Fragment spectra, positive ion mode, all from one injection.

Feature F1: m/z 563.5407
57.0339 <22%> "C3H5O+"
57.0702 <98%> "C4H9+"
69.0702 <12%> "C5H9+"
71.0821 <13%>
71.0857 <100%> "C5H11+"
83.0857 <26%> "C6H11+"
85.1013 <72%> "C6H13+"
97.1011 <22%> "C7H13+"
219.7444 <18%>
307.8053 <16%>
335.3049 <14%>
563.5426 <43%> "precursor"
Annotation?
C37H71O3+ fits the precursor and fragments; [M+H]+ of C37H70O3. Structure not assigned.

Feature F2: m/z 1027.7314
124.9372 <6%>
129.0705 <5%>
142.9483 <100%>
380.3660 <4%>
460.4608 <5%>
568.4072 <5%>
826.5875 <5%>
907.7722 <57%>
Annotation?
Not annotated.

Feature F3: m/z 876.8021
67.0544 <5%> "C5H7+"
81.0695 <4%> "C6H9+"
83.0856 <6%> "C6H11+"
95.0854 <9%> "C7H11+"
108.9117 <5%>
109.1009 <6%> "C8H13+"
145.0267 <5%>
322.0835 <4%>
367.8444 <5%>
575.5078 <6%>
577.5195 <100%> "C37H69O4+"
603.5349 <42%> "C39H71O4+"
605.5501 <6%> "C39H73O4+"
Annotation?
[M+NH4]+ of TG 52:2, C55H102O6 (rule-based lipid annotation). Sum composition; the individual chains are not resolved.

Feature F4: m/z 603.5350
57.0703 <5%> "C4H9+"
67.0546 <12%> "C5H7+"
69.0702 <7%> "C5H9+"
73.9940 <2%>
81.0701 <17%> "C6H9+"
83.0856 <16%> "C6H11+"
92.9134 <3%>
95.0857 <26%> "C7H11+"
97.1012 <15%> "C7H13+"
107.0854 <3%> "C8H11+"
109.1017 <12%> "C8H13+"
111.1167 <12%> "C8H15+"
121.1014 <6%> "C9H13+"
123.1172 <3%> "C9H15+"
135.1169 <7%> "C10H15+"
137.1325 <4%> "C10H17+"
149.1325 <4%> "C11H17+"
247.2418 <4%> "C18H31+"
265.2534 <23%> "C18H33O+"
273.8720 <3%>
281.2822 <3%>
448.9613 <3%>
480.4906 <3%>
603.5352 <100%> "precursor"
What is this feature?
The ion is C39H71O4+.

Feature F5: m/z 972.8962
70.0347 <9%>
88.1124 <100%>
95.0176 <8%>
112.9180 <9%>
415.9373 <10%>
761.7357 <10%> "C50H97O4+"
Best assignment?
The ion is C62H118NO6+. Class: Glycerolipids.

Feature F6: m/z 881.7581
425.2823 <1%>
577.5204 <7%> "C37H69O4+"
599.5029 <15%>
603.5348 <3%>
625.5201 <7%> "C39H70NaO4+"
640.8325 <1%>
738.1573 <1%>
827.5405 <1%>
881.7569 <100%> "precursor"
Best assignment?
C55H102NaO6+; most likely C55H102O6 as [M+Na]+. No structure assigned.

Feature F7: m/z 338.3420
57.0703 <13%> "C4H9+"
69.0701 <18%> "C5H9+"
71.0857 <17%> "C5H11+"
81.0702 <14%> "C6H9+"
83.0858 <22%> "C6H11+"
85.1013 <4%> "C6H13+"
95.0856 <14%> "C7H11+"
97.1015 <29%> "C7H13+"
100.0757 <4%> "C5H10NO+"
107.0852 <4%> "C8H11+"
109.1014 <13%> "C8H13+"
111.0804 <5%> "C7H11O+"
111.1172 <15%> "C8H15+"
114.0912 <6%> "C6H12NO+"
121.1015 <8%> "C9H13+"
123.1165 <6%> "C9H15+"
125.0959 <3%> "C8H13O+"
125.1328 <4%> "C9H17+"
128.1071 <4%> "C7H14NO+"
135.1169 <16%> "C10H15+"
137.1322 <4%> "C10H17+"
142.1228 <5%> "C8H16NO+"
146.9908 <3%>
149.1335 <12%> "C11H17+"
156.1389 <5%> "C9H18NO+"
163.1487 <6%> "C12H19+"
170.1541 <4%> "C10H20NO+"
177.1628 <4%>
184.1704 <4%> "C11H22NO+"
191.0604 <3%>
244.1722 <4%>
282.2825 <4%>
283.3109 <4%>
303.3042 <28%> "C22H39+ (H2O + NH3 lost)"
321.3153 <44%> "C22H41O+ (NH3 lost)"
338.3422 <100%> "precursor"
Annotation?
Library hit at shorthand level: FA 22:1 amide | C22H43NO | [M+H]+. Double-bond position and branching are not determined. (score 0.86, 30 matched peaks).

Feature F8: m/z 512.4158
71.0856 <4%> "C5H11+"
72.9003 <4%>
74.0967 <4%>
89.0599 <63%> "C4H9O2+"
133.0860 <100%> "C6H13O3+"
177.1122 <34%> "C8H17O4+"
256.2632 <8%> "C16H34NO+"
283.2643 <9%>
327.2019 <74%> "C14H31O8+"
What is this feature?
C26H58NO8+; most likely C26H54O8 as [M+NH4]+. No structure assigned. Class: Organooxygen compounds.
Chance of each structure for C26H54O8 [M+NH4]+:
Dodecylheptaglycol, CCCCCCCCCCCCOCCOCCOCCOCCOCCOCCOCCO: 0.30
CCCCCCCCCCC(C)OCCOCCOCCOCCOCCOCCOCCO (in silico): 0.05
other: 0.65

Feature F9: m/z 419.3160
57.0704 <34%> "C4H9+"
71.0858 <78%> "C5H11+"
85.1013 <54%> "C6H13+"
149.0236 <100%> "C8H5O3+"
167.0347 <6%> "C8H7O4+"
177.0880 <4%>
207.0992 <17%>
283.1505 <7%>
Annotation?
Formula only (level 4): C26H42O4, [M+H]+.

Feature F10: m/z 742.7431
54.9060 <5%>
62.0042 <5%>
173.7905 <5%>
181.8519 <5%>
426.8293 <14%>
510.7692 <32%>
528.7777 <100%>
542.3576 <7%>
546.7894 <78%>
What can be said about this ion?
No annotation.

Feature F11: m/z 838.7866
390.8736 <25%>
505.7471 <20%>
551.5036 <32%> "C35H67O4+"
565.5165 <100%>
579.5406 <28%>
593.7640 <21%>
Which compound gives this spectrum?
Level 3: TG 49:0 | C52H100O6 | [M+NH4]+. Only the total of carbons and double bonds is known.

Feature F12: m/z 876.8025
83.0857 <5%> "C6H11+"
95.0855 <7%> "C7H11+"
265.2527 <7%> "C18H33O+"
549.4861 <4%> "C35H65O4+"
577.5199 <100%> "C37H69O4+"
603.5350 <44%> "C39H71O4+"
605.5507 <4%> "C39H73O4+"
Which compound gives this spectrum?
Level 3: TG 52:2 | C55H102O6 | [M+NH4]+.

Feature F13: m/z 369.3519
71.0857 <4%> "C5H11+"
81.0700 <9%> "C6H9+"
83.0856 <5%> "C6H11+"
95.0856 <11%> "C7H11+"
97.1013 <5%> "C7H13+"
107.0856 <3%> "C8H11+"
109.1013 <11%> "C8H13+"
111.1170 <5%> "C8H15+"
121.1013 <5%> "C9H13+"
123.1169 <6%> "C9H15+"
133.1013 <3%> "C10H13+"
135.1169 <16%> "C10H15+"
137.1327 <3%> "C10H17+"
147.1170 <19%> "C11H15+"
149.1326 <11%> "C11H17+"
161.1326 <26%> "C12H17+"
163.1482 <6%> "C12H19+"
175.1483 <12%> "C13H19+"
179.1795 <3%> "C13H23+"
189.1639 <7%> "C14H21+"
193.1952 <3%> "C14H25+"
201.1640 <3%> "C15H21+"
203.1795 <7%> "C15H23+"
205.1952 <4%> "C15H25+"
215.1795 <7%> "C16H23+"
217.1951 <4%> "C16H25+"
219.2108 <4%> "C16H27+"
229.1953 <4%> "C17H25+"
233.2265 <6%> "C17H29+"
243.2109 <8%> "C18H27+"
247.2422 <3%> "C18H31+"
257.2264 <6%> "C19H29+"
259.2420 <6%> "C19H31+"
273.2577 <3%> "C20H33+ (C7H12 lost)"
287.2732 <5%> "C21H35+ (C6H10 lost)"
369.3518 <100%> "precursor"
Identity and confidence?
The ion is C27H45+. Class: Steroids and steroid derivatives.

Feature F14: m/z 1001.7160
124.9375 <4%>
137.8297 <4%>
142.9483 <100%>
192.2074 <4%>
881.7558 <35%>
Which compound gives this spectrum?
No confident match or formula.

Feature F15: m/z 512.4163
89.0599 <71%> "C4H9O2+"
100.9492 <5%>
113.9643 <5%>
133.0859 <100%> "C6H13O3+"
177.1122 <33%> "C8H17O4+"
256.2641 <11%> "C16H34NO+"
283.1758 <6%> "C12H27O7+"
283.2649 <7%>
327.2014 <72%> "C14H31O8+"
327.3020 <5%>
What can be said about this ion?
C26H58NO8+; most likely C26H54O8 as [M+NH4]+. No structure assigned.
Chance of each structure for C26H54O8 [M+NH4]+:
Dodecylheptaglycol, CCCCCCCCCCCCOCCOCCOCCOCCOCCOCCOCCO: 0.30
CCCCCCCCCCC(C)OCCOCCOCCOCCOCCOCCOCCO (in silico): 0.05
other: 0.65

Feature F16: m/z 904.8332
81.0703 <5%> "C6H9+"
85.1013 <6%> "C6H13+"
95.0857 <11%> "C7H11+"
97.1016 <5%> "C7H13+"
265.2525 <9%> "C18H33O+"
577.5190 <47%> "C37H69O4+"
603.5335 <24%> "C39H71O4+"
605.5505 <100%> "C39H73O4+"
631.5688 <30%> "C41H75O4+"
Best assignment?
Level 3: TG 54:2 | C57H106O6 | [M+NH4]+. Sum composition; the individual chains are not resolved.

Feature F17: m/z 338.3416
55.0547 <2%> "C4H7+"
57.0701 <11%> "C4H9+"
69.0701 <16%> "C5H9+"
71.0858 <12%> "C5H11+"
81.0702 <11%> "C6H9+"
83.0857 <25%> "C6H11+"
85.1013 <6%> "C6H13+"
95.0859 <15%> "C7H11+"
97.1015 <26%> "C7H13+"
100.0757 <6%> "C5H10NO+"
109.1016 <5%> "C8H13+"
111.0807 <3%> "C7H11O+"
111.1170 <13%> "C8H15+"
111.9556 <3%>
114.0915 <7%> "C6H12NO+"
121.1012 <7%> "C9H13+"
123.1170 <4%> "C9H15+"
125.1327 <5%> "C9H17+"
128.1073 <5%> "C7H14NO+"
135.1171 <14%> "C10H15+"
142.1225 <7%> "C8H16NO+"
149.1325 <5%> "C11H17+"
163.1481 <5%> "C12H19+"
170.1540 <4%> "C10H20NO+"
212.2006 <4%> "C13H26NO+"
268.2648 <4%> "C17H34NO+ (C5H10 lost)"
299.8254 <4%>
303.3044 <28%> "C22H39+ (H2O + NH3 lost)"
321.3150 <31%> "C22H41O+ (NH3 lost)"
338.3424 <100%> "precursor"
Identity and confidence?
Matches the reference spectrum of FA 22:1 amide: C22H43NO, ion [M+H]+. Double-bond position and branching are not determined. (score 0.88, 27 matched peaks).

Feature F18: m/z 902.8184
81.0699 <6%> "C6H9+"
83.0858 <5%> "C6H11+"
95.0856 <9%> "C7H11+"
109.1015 <7%> "C8H13+"
121.1015 <6%> "C9H13+"
135.1168 <6%> "C10H15+"
149.1326 <6%> "C11H17+"
265.2524 <11%> "C18H33O+"
313.2731 <6%> "C19H37O3+"
339.2889 <7%> "C21H39O3+"
577.5214 <14%> "C37H69O4+"
601.5197 <16%> "C39H69O4+"
603.5356 <100%> "C39H71O4+"
605.5497 <13%> "C39H73O4+"
629.5488 <9%> "C41H73O4+"
631.5616 <9%>
Best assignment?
[M+NH4]+ of TG 54:3, C57H104O6 (rule-based lipid annotation).

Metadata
Organism or sample type: Homo sapiens
Acquired on: Thermo Q Exactive Orbitrap
Run details: material: prostate cancer cells; extract: butanol-methanol 1:1; strain: 22Rv1; genotype: THEM6 knockout 2 (CRISPR); chromatography: Reversed phase; Acquity CSH C18 (100 x 2.1mm, 1.7um); condition: 22rv1_T6_KO2
Project: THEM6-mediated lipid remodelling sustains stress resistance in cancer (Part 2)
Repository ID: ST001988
